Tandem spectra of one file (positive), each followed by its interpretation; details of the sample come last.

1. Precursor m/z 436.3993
strong (>30%): 133.0859 89.0602 85.1017 [C6H13+] 74.0970 71.0861 [C5H11+] 57.0706 [C4H9+]
medium (5-30%): 239.1476 216.8448 195.1227 [C8H19O5+] 59.0498 [C3H7O+]
Interpretation: Ion formula C24H54NO5+; adduct and structure open. Class: Organooxygen compounds. Estimated probability 0.99. Retention 637 s.

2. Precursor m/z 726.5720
strong (>30%): 133.0859 89.0602
medium (5-30%): 97.1015 [C7H13+] 95.0859 [C7H11+] 83.0860 [C6H11+] 81.0704 [C6H9+] 74.0970 71.0861 [C5H11+] 69.0705 [C5H9+] 57.0705 [C4H9+]
Interpretation: Ion formula C38H80NO11+; adduct and structure open. Class: Organooxygen compounds. Estimated probability 0.99. Retention 635 s.

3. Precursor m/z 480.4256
strong (>30%): 89.0601 85.1016 [C6H13+] 71.0861 [C5H11+] 59.0498 [C3H7O+] 57.0705 [C4H9+]
medium (5-30%): 133.0858 117.0912 [C6H13O2+] 99.1173 [C7H15+] 74.0970 72.0895
Interpretation: Ion formula C26H58NO6+; adduct and structure open. Class: Organooxygen compounds. Estimated probability 0.94. Retention 634 s.

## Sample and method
Source given for the study: environmental samples
MS platform: Q Exactive HF
Preparation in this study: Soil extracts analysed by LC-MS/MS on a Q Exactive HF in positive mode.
Setting: forest
Material: forest soil
Method: positive mode LC-MS/MS, Q Exactive HF
Data set: Tuebingen Forest Soil Meta-Metabolome
